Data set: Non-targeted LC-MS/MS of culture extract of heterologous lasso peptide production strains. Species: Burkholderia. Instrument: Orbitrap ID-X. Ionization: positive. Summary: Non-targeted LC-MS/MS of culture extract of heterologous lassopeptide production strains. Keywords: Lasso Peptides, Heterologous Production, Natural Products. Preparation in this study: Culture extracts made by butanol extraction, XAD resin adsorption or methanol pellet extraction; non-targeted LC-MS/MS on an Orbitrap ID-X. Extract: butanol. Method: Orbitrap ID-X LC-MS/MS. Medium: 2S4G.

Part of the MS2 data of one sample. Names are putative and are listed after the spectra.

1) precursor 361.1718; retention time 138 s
++++, 70-100%: m/z 86.0598 [C4H8NO+]
+++, 30-70%: m/z 143.0815 [C6H11N2O2+], 171.0766 [C7H11N2O3+ loss of C7H14N2O4]
++, 10-30%: m/z 68.0492 [C4H6N+], 72.0805 [C4H10N+], 74.0598 [C3H8NO+], 86.0962 [C5H12N+], 131.0814 [C5H11N2O2+], 159.0765 [C6H11N2O3+], 173.0923 [C7H13N2O3+ loss of C7H12N2O4], 191.1030 [C7H15N2O4+ loss of C7H10N2O3], 230.1142 [C9H16N3O4+ loss of C5H9NO3]
+, 0-10%: m/z 70.0649 [C4H8N+], 84.0442 [C4H6NO+], 90.0547 [C3H8NO2+], 113.0707 [C5H9N2O+], 116.0705, 127.0866, 132.1018 [C6H14NO2+], 143.1178, 159.0916, 175.1189 [C6H15N4O2+ loss of C8H10O5], 184.1086, 200.1285 [C10H18NO3+ loss of C4H7N3O4], 226.1198, 228.0981, 272.1250 [C11H18N3O5+ loss of C3H7NO2], 343.1624
2) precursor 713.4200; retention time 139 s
++++, 70-100%: m/z 187.1077 [C8H15N2O3+]
+++, 30-70%: m/z 244.1291 [C10H18N3O4+], 357.2126
++, 10-30%: m/z 127.0866 [C6H11N2O+], 155.0815 [C7H11N2O2+], 173.0919 [C7H13N2O3+]
+, 0-10%: m/z 86.0963 [C5H12N+], 94.0154, 116.0704 [C5H10NO2+], 132.0653 [C5H10NO3+], 143.1179, 145.0970, 171.1497, 189.0873, 215.8955, 268.1649 [C13H22N3O3+], 286.1743, 288.2023 [C12H26N5O3+], 343.1895, 357.9959, 371.2327, 399.2282, 415.2131, 426.2350, 427.2393 [C16H35N4O9+], 428.2410, 591.3264, 689.7643
3) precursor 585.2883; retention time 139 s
++++, 70-100%: m/z 229.1188 [C10H17N2O4+]
++, 10-30%: m/z 127.0865 [C6H11N2O+], 143.1179 [C7H15N2O+], 155.0815 [C7H11N2O2+], 286.1409
+, 0-10%: m/z 75.0551, 84.0443, 86.0599, 86.0963 [C5H12N+], 102.0548, 116.0705, 132.0655 [C5H10NO3+], 169.0610, 171.0767, 171.1130 [C8H15N2O2+], 173.0922, 187.0715, 187.1081, 244.1302, 266.1144 [C12H16N3O4+], 284.1250, 357.1776, 397.1746, 414.1641, 415.1809, 426.2373, 454.2317, 585.2913 [C25H41N6O10+ (precursor)]
4) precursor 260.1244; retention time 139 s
++++, 70-100%: m/z 86.0599 [C4H8NO+ loss of C6H10N2O4]
++, 10-30%: m/z 68.0494 [C4H6N+ loss of C6H12N2O5], 143.0816 [C6H11N2O2+ loss of C4H7NO3]
+, 0-10%: m/z 58.0651, 86.0963, 90.0549, 147.0765, 171.0768 [C7H11N2O3+ loss of C3H7NO2], 214.1445
5) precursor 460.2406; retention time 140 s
++++, 70-100%: m/z 290.1350 [C11H20N3O6+ loss of C8H14N2O2]
+++, 30-70%: m/z 86.0601 [C4H8NO+], 171.0766 [C7H11N2O3+], 272.1245 [C11H18N3O5+ loss of C8H16N2O3]
++, 10-30%: m/z 86.0964 [C5H12N+], 143.0816 [C6H11N2O2+], 143.1180 [C7H15N2O+], 159.0766 [C6H11N2O3+]
+, 0-10%: m/z 68.0495 [C4H6N+], 72.0808, 120.0656, 130.0499, 147.0765, 171.1125, 177.0872 [C6H13N2O4+], 187.1080, 189.0872, 246.1452, 286.1404
6) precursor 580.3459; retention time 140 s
++++, 70-100%: m/z 110.0713 [C5H8N3+]
+++, 30-70%: m/z 239.1144 [C10H15N4O3+], 580.3460 [C27H46N7O7+ (precursor)]
++, 10-30%: m/z 86.0964 [C5H12N+], 178.1342 [C10H16N3+], 199.1808 [C11H23N2O+], 211.1195 [C9H15N4O2+], 235.1196 [C11H15N4O2+], 253.1301 [C11H17N4O3+], 354.1780 [C15H24N5O5+], 437.2884 [C21H37N6O4+ loss of C6H9NO3], 465.2826 [C22H37N6O5+ loss of C5H9NO2]
+, 0-10%: m/z 116.0707 [C5H10NO2+], 156.0770 [C6H10N3O2+], 167.0930 [C7H11N4O+], 193.1087 [C9H13N4O+], 195.0879 [C8H11N4O2+], 221.1038 [C10H13N4O2+], 222.0879 [C10H12N3O3+], 227.1761 [C12H23N2O2+], 257.1251 [C10H17N4O4+], 291.2190 [C16H27N4O+], 319.2137 [C17H27N4O2+], 362.1830 [C17H24N5O4+], 380.1941 [C17H26N5O5+], 419.2778 [C21H35N6O3+ loss of C6H11NO4], 447.2727, 483.2931 [C22H39N6O6+ loss of C5H7NO]
7) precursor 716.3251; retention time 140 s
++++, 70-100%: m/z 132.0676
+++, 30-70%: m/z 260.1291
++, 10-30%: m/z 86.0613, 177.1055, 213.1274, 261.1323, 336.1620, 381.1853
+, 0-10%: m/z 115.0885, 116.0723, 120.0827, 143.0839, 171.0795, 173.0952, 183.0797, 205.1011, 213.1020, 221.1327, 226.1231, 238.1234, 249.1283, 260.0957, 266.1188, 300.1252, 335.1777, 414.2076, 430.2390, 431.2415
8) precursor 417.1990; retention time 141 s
++++, 70-100%: m/z 86.0964 [C5H12N+]
+++, 30-70%: m/z 132.0656 [C5H10NO3+]
++, 10-30%: m/z 86.0602 [C4H8NO+]
+, 0-10%: m/z 68.0496, 72.0808, 127.0503, 145.0609 [C5H9N2O3+], 173.0560 [C6H9N2O4+], 240.1347, 241.1186, 245.1500, 258.1453 [C11H20N3O4+ loss of C6H9NO4], 286.1403
9) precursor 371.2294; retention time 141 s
++++, 70-100%: m/z 173.0925 [C7H13N2O3+ loss of C10H18N2O2]
+++, 30-70%: m/z 72.0808 [C4H10N+], 116.0707 [C5H10NO2+], 171.1496 [C9H19N2O+]
++, 10-30%: m/z 70.0652 [C4H8N+]
+, 0-10%: m/z 127.0868 [C6H11N2O+], 155.0817, 199.1445 [C10H19N2O2+ loss of C7H12N2O3], 256.1660, 272.1613, 282.1457
10) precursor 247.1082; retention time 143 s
++++, 70-100%: m/z 120.0808 [C8H10N+ loss of C5H5NO3], 158.0601 [C10H8NO+ loss of C3H7NO2]
+++, 30-70%: m/z 72.0807 [C4H10N+ loss of C9H5NO3], 201.1024 [C12H13N2O+ loss of CH2O2]
++, 10-30%: m/z 56.0495 [C3H6N+ loss of C10H9NO3], 70.0651 [C4H8N+ loss of C9H7NO3], 102.0549 [C4H8NO2+ loss of C9H7NO], 130.0652 [C9H8N+ loss of C4H7NO3], 160.0757 [C10H10NO+ loss of C3H5NO2]
+, 0-10%: m/z 55.0543 [C4H7+ loss of C9H8N2O3], 57.0334, 68.0494 [C4H6N+ loss of C9H9NO3], 84.0443, 84.0809, 86.0963, 87.0313, 99.0440, 103.0543, 114.0549 [C5H8NO2+ loss of C8H7NO], 132.0445 [C8H6NO+ loss of C5H9NO2], 132.0808 [C9H10N+ loss of C4H5NO3], 146.0601 [C9H8NO+ loss of C4H7NO2], 152.0707, 175.0866 [C10H11N2O+ loss of C3H4O2], 176.0699, 183.1141, 201.1272, 247.1085 [C13H15N2O3+ (precursor)]
11) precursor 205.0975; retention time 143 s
++++, 70-100%: m/z 146.0602 [C9H8NO+ loss of C2H5NO]
+++, 30-70%: m/z 118.0653 [C8H8N+ loss of C3H5NO2]
++, 10-30%: m/z 120.0809 [C8H10N+ loss of C3H3NO2], 132.0809 [C9H10N+ loss of C2H3NO2], 144.0810 [C10H10N+ loss of CH3NO2], 188.0710 [C11H10NO2+ loss of NH3]
+, 0-10%: m/z 74.0238, 91.0544, 115.0544, 117.0576, 117.0701, 130.0653, 142.0654 [C10H8N+ loss of CH5NO2], 143.0732, 159.0919 [C10H11N2+ loss of CH2O2], 160.0760, 170.0604 [C11H8NO+ loss of H2O + NH3]
12) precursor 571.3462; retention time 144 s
++++, 70-100%: m/z 127.0867 [C6H11N2O+], 286.1770 [C13H24N3O4+], 287.1801 [C22H23+]
+++, 30-70%: m/z 155.0817 [C7H11N2O2+]
++, 10-30%: m/z 86.0965 [C5H12N+], 128.0901, 156.0850, 229.1553 [C11H21N2O3+], 230.1586
+, 0-10%: m/z 87.0999, 115.0867, 116.0708 [C5H10NO2+], 116.0903, 117.0742, 132.1021, 171.0768, 173.0925 [C7H13N2O3+], 174.0956, 240.1713, 241.1743, 268.1663, 269.1505, 269.1742, 270.1534, 286.1477, 373.2090
13) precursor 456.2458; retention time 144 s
++++, 70-100%: m/z 270.1451 [C12H20N3O4+ loss of C8H14N2O3]
+++, 30-70%: m/z 70.0651 [C4H8N+], 116.0706 [C5H10NO2+], 155.0815 [C7H11N2O2+], 173.0922 [C7H13N2O3+]
++, 10-30%: m/z 127.0866 [C6H11N2O+], 159.1129 [C7H15N2O2+]
+, 0-10%: m/z 72.0808, 86.0601, 86.0964, 171.0766, 187.1080, 189.0871, 212.1033, 229.1187, 286.1407, 297.1923
14) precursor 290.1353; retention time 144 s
++++, 70-100%: m/z 86.0599 [C4H8NO+]
+++, 30-70%: m/z 86.0963 [C5H12N+]
++, 10-30%: m/z 68.0494 [C4H6N+], 70.0650 [C4H8N+], 74.0599 [C3H8NO+], 88.0392 [C3H6NO2+], 110.0713 [C5H8N3+ loss of C6H12O6], 143.0816 [C6H11N2O2+ loss of C5H9NO4], 159.0766 [C6H11N2O3+ loss of C5H9NO3]
+, 0-10%: m/z 58.0651, 69.0698 [C5H9+], 71.0684, 72.0806, 116.0707, 120.0655, 120.0811, 122.0712, 127.0866, 128.0901, 129.0912, 131.0814, 132.1018, 143.1180, 144.1023, 156.0775, 167.0929, 171.0768 [C7H11N2O3+ loss of C4H9NO3], 239.1152
15) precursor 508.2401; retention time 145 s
++++, 70-100%: m/z 221.1288 [C12H17N2O2+], 260.1245 [C10H18N3O5+]
+++, 30-70%: m/z 86.0601 [C4H8NO+]
++, 10-30%: m/z 143.0816 [C6H11N2O2+], 171.0767 [C7H11N2O3+], 189.0873 [C7H13N2O4+], 249.1238 [C13H17N2O3+]
+, 0-10%: m/z 70.0652 [C4H8N+], 81.0335, 85.0397 [C3H5N2O+], 86.0965, 108.0446, 116.0710, 120.0808, 132.0653, 136.0394, 147.0765, 164.1072, 213.1239, 229.1551, 231.1134, 242.1146, 311.1395, 329.1497, 390.2024, 454.2011
16) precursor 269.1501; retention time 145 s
++++, 70-100%: m/z 70.0652 [C4H8N+ loss of C9H13NO4]
++, 10-30%: m/z 128.0707 [C6H10NO2+ loss of C7H11NO2], 154.0737 [C7H10N2O2+•]
+, 0-10%: m/z 69.0699, 71.0685, 86.0965, 96.0809, 97.0761, 98.0965, 109.0762, 110.0602, 126.0551 [C6H8NO2+ loss of C7H13NO2], 127.0867, 138.0551 [C7H8NO2+ loss of C6H13NO2], 138.1279, 154.0866 [C8H12NO2+ loss of C5H9NO2], 155.0816 [C7H11N2O2+ loss of C6H10O2], 165.1389, 167.1545, 184.1334, 223.1445 [C12H19N2O2+ loss of CH2O2], 269.1500 [C13H21N2O4+ (precursor)]
17) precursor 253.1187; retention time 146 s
++++, 70-100%: m/z 60.0442 [C2H6NO+ loss of C10H11NO3], 120.0805 [C8H10N+ loss of C4H7NO4]
++, 10-30%: m/z 166.0863 [C9H12NO2+ loss of C3H5NO2]
+, 0-10%: m/z 70.0648 [C4H8N+ loss of C8H9NO4], 87.0550 [C3H7N2O+ loss of C9H10O3], 103.0540, 131.0490 [C9H7O+ loss of C3H10N2O3], 144.0807 [C10H10N+ loss of C2H7NO4], 162.0913 [C10H12NO+ loss of C2H5NO3], 207.1131 [C11H15N2O2+ loss of CH2O2]
18) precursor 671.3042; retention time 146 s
++++, 70-100%: m/z 132.0654 [C5H10NO3+]
++, 10-30%: m/z 120.0807 [C8H10N+], 127.0865 [C6H11N2O+], 177.1024 [C10H13N2O+], 229.1187 [C10H17N2O4+]
+, 0-10%: m/z 84.0442, 86.0598 [C4H8NO+], 86.0962 [C5H12N+], 101.0711, 155.0815 [C7H11N2O2+], 171.0764, 187.1080, 188.1028, 189.0875, 205.0972 [C11H13N2O2+], 229.1562, 242.1145, 245.1142, 258.1457, 286.1408, 286.1770 [C13H24N3O4+], 287.1784, 336.1562 [C16H22N3O5+], 386.2061, 414.2018, 430.1945, 443.2253, 540.2800
19) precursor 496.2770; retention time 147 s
++++, 70-100%: m/z 70.0651 [C4H8N+], 127.0867 [C6H11N2O+], 229.1189 [C10H17N2O4+]
+++, 30-70%: m/z 155.0817 [C7H11N2O2+], 183.1497 [C10H19N2O+], 286.1408 [C12H20N3O5+]
++, 10-30%: m/z 132.0657 [C5H10NO3+], 496.2775 [C23H38N5O7+ (precursor)]
+, 0-10%: m/z 86.0964, 153.1023, 181.0976 [C9H13N2O2+], 211.1447 [C11H19N2O2+], 268.1665 [C13H22N3O3+], 269.1143, 296.1617, 365.2195 [C18H29N4O4+ loss of C5H9NO3], 399.2255, 409.2097
20) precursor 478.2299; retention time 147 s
++++, 70-100%: m/z 86.0602 [C4H8NO+], 120.0809 [C8H10N+], 171.0768 [C7H11N2O3+], 242.1139 [C10H16N3O4+], 331.1614 [C13H23N4O6+ loss of C9H9NO]
+++, 30-70%: m/z 143.0818 [C6H11N2O2+], 233.1290 [C13H17N2O2+], 261.1237 [C14H17N2O3+], 478.2275 [C22H32N5O7+ (precursor)]
++, 10-30%: m/z 70.0652 [C4H8N+], 101.0711 [C4H9N2O+], 129.0660 [C5H9N2O2+], 161.0923 [C6H13N2O3+], 318.1454 [C16H20N3O4+ loss of C6H12N2O3], 361.1870 [C18H25N4O4+ loss of C4H7NO3], 389.1819 [C19H25N4O5+ loss of C3H7NO2]
+, 0-10%: m/z 68.0496 [C4H6N+], 114.0550 [C5H8NO2+], 129.1024 [C6H13N2O+], 214.1189 [C9H16N3O3+], 218.1138 [C8H16N3O4+], 233.0934, 260.1242 [C10H18N3O5+], 292.1274, 313.1510, 351.1625, 381.1749, 448.2169

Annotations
1 (361.1718): Likely formula C14H24N4O7 ([M+H]+, ion C14H25N4O7+). Likely class: Polypeptides.
Chance of each structure for C14H24N4O7 [M+H]+: CC(NC(=O)C(NC(=O)CNC(=O)C1CC(O)CN1)C(C)O)C(=O)O (in silico) (0.18) | not listed (0.82)
2 (713.4200): Likely formula C16H28N4O5 ([2M+H]+, ion C32H57N8O10+). This ion alone may not settle the call.
3 (585.2883): Likely formula C25H40N6O10 ([M+H]+, ion C25H41N6O10+).
4 (260.1244): Ion formula C10H18N3O5+; adduct and structure open.
5 (460.2406): Likely formula C19H33N5O8 ([M+H]+, ion C19H34N5O8+).
6 (580.3459): Likely formula C27H45N7O7 ([M+H]+, ion C27H46N7O7+). Confidence 1.00.
7 (716.3251): No confident match or formula.
8 (417.1990): Likely formula C17H28N4O8 ([M+H]+, ion C17H29N4O8+). Likely class: Carboxylic acids and derivatives.
Chance of each structure for C17H28N4O8 [M+H]+: CCC(C)C(NC(=O)C(CC(=O)O)NC(=O)CN)C(=O)N1CC(O)CC1C(=O)O (in silico) (0.15) | CC(C)CC(NC(=O)C(CC(=O)O)NC(=O)CN)C(=O)N1CC(O)CC1C(=O)O (in silico) (0.04) | not listed (0.81)
9 (371.2294): Likely formula C17H30N4O5 ([M+H]+, ion C17H31N4O5+).
Chance of each structure for C17H30N4O5 [M+H]+: CC(C)C(N)C(=O)NC(C(=O)NCC(=O)N1CCCC1C(=O)O)C(C)C (in silico) (0.20) | not listed (0.80)
10 (247.1082): Likely formula C13H14N2O3 ([M+H]+, ion C13H15N2O3+). Confidence 0.72.
Chance of each structure for C13H14N2O3 [M+H]+: CC1NC(C(=O)O)CC12C(=O)Nc1ccccc12 (in silico) (0.15) | not listed (0.85)
11 (205.0975): Ion formula C11H13N2O2+; adduct and structure open. Possibly formed in the source.
12 (571.3462): Ion formula C26H47N6O8+; adduct and structure open. Likely class: Polypeptides. Confidence 1.00.
13 (456.2458): Likely formula C20H33N5O7 ([M+H]+, ion C20H34N5O7+). Likely class: Polypeptides. Confidence 0.99.
14 (290.1353): Ion formula C11H20N3O6+; adduct and structure open.
15 (508.2401): Ion formula C23H34N5O8+; adduct and structure open. Confidence 0.98.
16 (269.1501): Likely formula C13H20N2O4 ([M+H]+, ion C13H21N2O4+). Confidence 0.95.
Chance of each structure for C13H20N2O4 [M+H]+: CC(C)CC1NC(=O)C2CCCN2C(=O)COC1=O (in silico) (0.06) | CCC(C)C1NC(=O)COC(=O)C2CCCN2C1=O (in silico) (0.06) | CC(C)CC1NC(=O)COC(=O)C2CCCN2C1=O (in silico) (0.04) | not listed (0.84)
17 (253.1187): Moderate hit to Ser-phe, NC(CO)C(=O)NC(Cc1ccccc1)C(=O)O; C12H16N2O4 as [M+H]+. The formula is firmer than the structure.
18 (671.3042): Likely formula C16H21N3O5 ([2M+H]+, ion C32H43N6O10+). This ion alone may not settle the call. Confidence 0.91.
19 (496.2770): Likely formula C23H37N5O7 ([M+H]+, ion C23H38N5O7+). Confidence 0.99.
Chance of each structure for C23H37N5O7 [M+H]+: CC(C)CC(NC(=O)C1CCCN1)C(=O)NCC(=O)N1CCCC1C(=O)N1CC(O)CC1C(=O)O (in silico) (0.08) | CCC(C)C(NC(=O)C1CCCN1)C(=O)NCC(=O)N1CCCC1C(=O)N1CC(O)CC1C(=O)O (in silico) (0.03) | not listed (0.89)
20 (478.2299): Likely formula C22H31N5O7 ([M+H]+, ion C22H32N5O7+).
